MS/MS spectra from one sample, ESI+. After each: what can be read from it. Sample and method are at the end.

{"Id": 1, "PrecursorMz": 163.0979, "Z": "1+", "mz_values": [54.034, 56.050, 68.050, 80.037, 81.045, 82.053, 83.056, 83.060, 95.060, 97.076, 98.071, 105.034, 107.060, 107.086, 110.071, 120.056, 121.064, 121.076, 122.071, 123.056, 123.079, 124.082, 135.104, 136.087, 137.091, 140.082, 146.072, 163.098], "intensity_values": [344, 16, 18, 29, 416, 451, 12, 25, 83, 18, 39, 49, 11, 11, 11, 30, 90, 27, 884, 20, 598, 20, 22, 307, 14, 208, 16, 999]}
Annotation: The ion is C8H11N4+. Elutes at 10.5 min.
Fragment ions: 163.098 precursor; 136.087 C7H10N3+; 123.079 C6H9N3+•; 122.071 C6H8N3+; 121.064 C6H7N3+•; 98.071 C4H8N3+; 95.060 C5H7N2+; 81.045 C4H5N2+; 54.034 C3H4N+

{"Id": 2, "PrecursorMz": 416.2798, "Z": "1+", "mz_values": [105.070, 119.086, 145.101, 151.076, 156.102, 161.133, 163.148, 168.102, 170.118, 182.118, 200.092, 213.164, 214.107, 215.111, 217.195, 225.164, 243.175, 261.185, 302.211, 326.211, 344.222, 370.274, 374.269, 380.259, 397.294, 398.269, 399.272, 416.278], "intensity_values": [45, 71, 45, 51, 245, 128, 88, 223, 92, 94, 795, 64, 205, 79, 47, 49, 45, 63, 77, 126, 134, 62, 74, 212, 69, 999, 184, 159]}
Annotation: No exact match. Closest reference: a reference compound, CCC(C)c1c(O)c(C(=O)C2C3C(C)CC(C)CC3C=CC2C2(C)OC2C)c(O)n1C ([M+H]+ 430.2952), shifted by -14.0157 (-CH2). Likely C25H37NO4, observed as [M+H]+. Probably one CH2 fewer (demethylated form or lower homolog); the site is not known. Treat the relationship as a lead only. Elutes at 10.5 min.
Fragment ions: 416.278 precursor; 398.269 C25H36NO3+; 380.259 C25H34NO2+; 374.269 C23H36NO3+; 370.274 C24H36NO2+; 344.222 C21H30NO3+; 326.211 C21H28NO2+; 302.211 C19H28NO2+; 261.185 C17H25O2+; 243.175 C17H23O+; 225.164 C17H21+; 217.195 C16H25+; 214.107 C10H16NO4+; 213.164 C16H21+; 200.092 C9H14NO4+; 182.118 C10H16NO2+; 170.118 C9H16NO2+; 168.102 C9H14NO2+; 163.148 C12H19+; 161.133 C12H17+; 156.102 C8H14NO2+; 145.101 C11H13+; 119.086 C9H11+; 105.070 C8H9+

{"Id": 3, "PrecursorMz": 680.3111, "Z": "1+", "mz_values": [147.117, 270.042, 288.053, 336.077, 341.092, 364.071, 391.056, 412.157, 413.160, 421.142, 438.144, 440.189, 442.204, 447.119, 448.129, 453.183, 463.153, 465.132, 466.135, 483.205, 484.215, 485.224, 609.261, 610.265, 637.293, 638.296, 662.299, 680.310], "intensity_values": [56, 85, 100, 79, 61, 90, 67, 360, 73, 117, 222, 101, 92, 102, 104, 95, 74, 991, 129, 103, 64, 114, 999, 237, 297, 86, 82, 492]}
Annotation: Unknown. Elutes at 10.6 min.

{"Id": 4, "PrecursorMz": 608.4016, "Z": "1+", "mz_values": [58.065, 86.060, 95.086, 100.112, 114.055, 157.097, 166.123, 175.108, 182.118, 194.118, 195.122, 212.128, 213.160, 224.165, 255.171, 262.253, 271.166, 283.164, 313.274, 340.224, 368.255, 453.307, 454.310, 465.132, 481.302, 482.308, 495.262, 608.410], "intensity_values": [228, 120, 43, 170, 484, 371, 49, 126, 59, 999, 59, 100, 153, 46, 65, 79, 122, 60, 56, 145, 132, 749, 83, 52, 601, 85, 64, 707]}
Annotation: Formula C31H53N5O7, ion [M+H]+. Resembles cyclo[N(Me)Ala-bAla-D-OLeu-Pro-Ile-N(Me)Ile] (CCC(C)C1NC(=O)C2CCCN2C(=O)C(CC(C)C)OC(=O)CCNC(=O)C(C)N(C)C(=O)C(C(C)CC)N(C)C1=O) but not peak for peak; possibly an isomer. Elutes at 10.6 min.
Fragment ions: 481.302 C24H41N4O6+; 453.307 C23H41N4O5+; 368.255 C19H34N3O4+; 340.224 C17H30N3O4+; 271.166 C13H23N2O4+; 212.128 C11H18NO3+; 194.118 C11H16NO2+; 175.108 C7H15N2O3+; 157.097 C7H13N2O2+; 114.055 C5H8NO2+; 100.112 C6H14N+; 86.060 C4H8NO+; 58.065 C3H8N+

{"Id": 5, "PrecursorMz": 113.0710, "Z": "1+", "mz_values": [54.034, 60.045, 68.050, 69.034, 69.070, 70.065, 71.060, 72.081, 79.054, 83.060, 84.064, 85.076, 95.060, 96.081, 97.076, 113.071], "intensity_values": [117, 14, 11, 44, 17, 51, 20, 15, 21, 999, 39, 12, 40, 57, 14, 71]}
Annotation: The ion is C5H9N2O+. Elutes at 10.5 min.
Structure candidates for C5H8N2O [M+H]+, most likely first: 2H-pyrimidin-1-ylmethanol, OCN1C=CC=NC1 (24%); N#CCCN1COC1 (in silico) (3%); something else (73%)
Fragment ions: 113.071 precursor; 83.060 C4H7N2+; 70.065 C4H8N+; 69.034 C4H5O+; 54.034 C3H4N+

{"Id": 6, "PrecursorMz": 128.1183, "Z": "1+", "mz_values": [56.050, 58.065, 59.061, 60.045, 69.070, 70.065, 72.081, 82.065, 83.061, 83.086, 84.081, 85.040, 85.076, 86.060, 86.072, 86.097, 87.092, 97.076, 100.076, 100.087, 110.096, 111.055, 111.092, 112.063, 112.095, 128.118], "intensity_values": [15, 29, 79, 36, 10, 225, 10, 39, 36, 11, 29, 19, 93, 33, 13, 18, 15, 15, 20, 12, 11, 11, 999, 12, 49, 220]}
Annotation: The ion is C6H14N3+. Elutes at 10.6 min.
Structure candidates for C6H13N3 [M+H]+, most likely first: 2-(2-methyl-4,5-dihydroimidazol-1-yl)ethanamine, CC1=NCCN1CCN (10%); something else (90%)
Fragment ions: 128.118 precursor; 111.092 C6H11N2+; 85.076 C4H9N2+; 70.065 C4H8N+; 59.061 C2H7N2+

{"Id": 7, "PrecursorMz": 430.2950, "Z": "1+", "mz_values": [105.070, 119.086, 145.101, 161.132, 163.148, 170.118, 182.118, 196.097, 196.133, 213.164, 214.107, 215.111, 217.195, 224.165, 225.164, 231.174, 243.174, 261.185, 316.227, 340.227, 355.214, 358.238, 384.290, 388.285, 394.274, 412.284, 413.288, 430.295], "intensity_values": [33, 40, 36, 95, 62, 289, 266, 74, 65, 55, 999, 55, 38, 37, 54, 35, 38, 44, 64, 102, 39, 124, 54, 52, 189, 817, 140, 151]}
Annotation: [M+H]+ of C26H39NO4; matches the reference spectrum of CCC(C)c1c(O)c(C(=O)C2C3C(C)CC(C)CC3C=CC2C2(C)OC2C)c(O)n1C. Elutes at 10.6 min.
Fragment ions: 430.295 precursor; 412.284 C26H38NO3+; 394.274 C26H36NO2+; 388.285 C24H38NO3+; 384.290 C25H38NO2+; 358.238 C22H32NO3+; 340.227 C22H30NO2+; 316.227 C20H30NO2+; 261.185 C17H25O2+; 243.174 C17H23O+; 231.174 C16H23O+; 225.164 C17H21+; 224.165 C13H22NO2+; 217.195 C16H25+; 214.107 C10H16NO4+; 213.164 C16H21+; 196.133 C11H18NO2+; 196.097 C10H14NO3+; 182.118 C10H16NO2+; 170.118 C9H16NO2+; 163.148 C12H19+; 161.132 C12H17+; 145.101 C11H13+; 119.086 C9H11+; 105.070 C8H9+

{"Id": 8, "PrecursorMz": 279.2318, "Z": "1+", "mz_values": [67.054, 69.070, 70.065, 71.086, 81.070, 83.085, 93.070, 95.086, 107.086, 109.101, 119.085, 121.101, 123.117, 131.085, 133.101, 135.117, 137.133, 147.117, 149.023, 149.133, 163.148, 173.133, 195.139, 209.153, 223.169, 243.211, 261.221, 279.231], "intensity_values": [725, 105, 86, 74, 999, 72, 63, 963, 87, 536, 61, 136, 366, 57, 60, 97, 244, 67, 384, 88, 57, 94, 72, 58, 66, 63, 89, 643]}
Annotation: The ion is C18H31O2+. Likely class: Fatty Acyls. Elutes at 10.5 min.
Fragment ions: 279.231 precursor; 261.221 C18H29O+; 243.211 C18H27+; 223.169 C14H23O2+; 209.153 C13H21O2+; 195.139 C12H19O2+; 163.148 C12H19+; 149.133 C11H17+; 147.117 C11H15+; 137.133 C10H17+; 135.117 C10H15+; 133.101 C10H13+; 131.085 C10H11+; 123.117 C9H15+; 121.101 C9H13+; 119.085 C9H11+; 109.101 C8H13+; 107.086 C8H11+; 95.086 C7H11+; 93.070 C7H9+; 83.085 C6H11+; 81.070 C6H9+; 71.086 C5H11+; 69.070 C5H9+; 67.054 C5H7+

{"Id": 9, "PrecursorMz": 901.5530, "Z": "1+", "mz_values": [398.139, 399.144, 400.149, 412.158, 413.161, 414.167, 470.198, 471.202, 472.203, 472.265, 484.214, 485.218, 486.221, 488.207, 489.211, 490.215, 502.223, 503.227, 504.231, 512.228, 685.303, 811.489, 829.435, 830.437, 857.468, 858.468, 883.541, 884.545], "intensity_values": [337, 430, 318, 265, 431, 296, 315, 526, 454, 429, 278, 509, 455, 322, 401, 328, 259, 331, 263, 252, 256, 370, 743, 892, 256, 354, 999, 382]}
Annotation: No annotation. Elutes at 10.5 min.

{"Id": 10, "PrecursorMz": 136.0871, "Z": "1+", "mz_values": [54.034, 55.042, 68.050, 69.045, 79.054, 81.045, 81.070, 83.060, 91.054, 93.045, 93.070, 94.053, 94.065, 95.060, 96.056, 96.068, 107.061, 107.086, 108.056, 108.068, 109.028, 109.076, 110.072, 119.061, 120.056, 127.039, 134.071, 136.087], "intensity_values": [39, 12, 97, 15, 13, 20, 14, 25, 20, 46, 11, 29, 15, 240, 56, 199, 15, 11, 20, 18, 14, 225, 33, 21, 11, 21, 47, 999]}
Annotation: The ion is C7H10N3+. Elutes at 10.5 min.
Fragment ions: 136.087 precursor; 120.056 C6H6N3+; 119.061 C7H7N2+; 110.072 C5H8N3+; 109.076 C6H9N2+; 108.056 C5H6N3+; 107.061 C6H7N2+; 96.056 C4H6N3+; 95.060 C5H7N2+; 94.065 C6H8N+; 94.053 C5H6N2+•; 93.045 C5H5N2+; 83.060 C4H7N2+; 81.070 C6H9+; 81.045 C4H5N2+; 79.054 C6H7+; 69.045 C3H5N2+; 68.050 C4H6N+; 54.034 C3H4N+

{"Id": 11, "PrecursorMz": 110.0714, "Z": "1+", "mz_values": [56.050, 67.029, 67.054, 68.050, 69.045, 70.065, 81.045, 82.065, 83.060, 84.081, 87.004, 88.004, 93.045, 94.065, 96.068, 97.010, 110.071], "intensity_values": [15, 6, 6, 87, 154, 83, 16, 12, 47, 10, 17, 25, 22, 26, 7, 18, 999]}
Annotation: The ion is C5H8N3+. Elutes at 10.6 min.
Fragment ions: 110.071 precursor; 93.045 C5H5N2+; 83.060 C4H7N2+; 81.045 C4H5N2+; 70.065 C4H8N+; 69.045 C3H5N2+; 68.050 C4H6N+; 56.050 C3H6N+

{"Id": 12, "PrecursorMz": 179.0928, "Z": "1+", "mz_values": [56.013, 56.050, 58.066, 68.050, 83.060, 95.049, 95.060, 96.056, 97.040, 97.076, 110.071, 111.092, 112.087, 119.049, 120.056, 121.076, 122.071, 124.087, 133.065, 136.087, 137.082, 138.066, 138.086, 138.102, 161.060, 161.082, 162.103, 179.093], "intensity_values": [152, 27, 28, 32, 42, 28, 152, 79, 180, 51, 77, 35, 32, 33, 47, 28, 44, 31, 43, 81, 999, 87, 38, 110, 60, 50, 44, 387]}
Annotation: The ion is C8H11N4O+. Elutes at 10.6 min.
Structure candidates for C8H10N4O [M+H]+, most likely first: 5-methyl-3-[(5-methylpyrazol-1-yl)methyl]-1,2,4-oxadiazole, Cc1nc(Cn2nccc2C)no1 (15%); 5-methyl-3-[(3-methylpyrazol-1-yl)methyl]-1,2,4-oxadiazole, Cc1ccn(Cc2noc(C)n2)n1 (5%); something else (80%)
Fragment ions: 179.093 precursor; 161.082 C8H9N4+; 138.066 C6H8N3O+; 137.082 C6H9N4+; 136.087 C7H10N3+; 122.071 C6H8N3+; 120.056 C6H6N3+; 110.071 C5H8N3+; 97.076 C5H9N2+; 97.040 C4H5N2O+; 96.056 C4H6N3+; 95.060 C5H7N2+; 83.060 C4H7N2+; 56.013 C2H2NO+

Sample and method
Source: Alternaria
Mass spectrometer: Q Exactive
This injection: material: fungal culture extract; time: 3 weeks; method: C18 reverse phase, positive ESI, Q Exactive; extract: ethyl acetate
Data set: Chemical and Genetic Fungal Diversity
Accession: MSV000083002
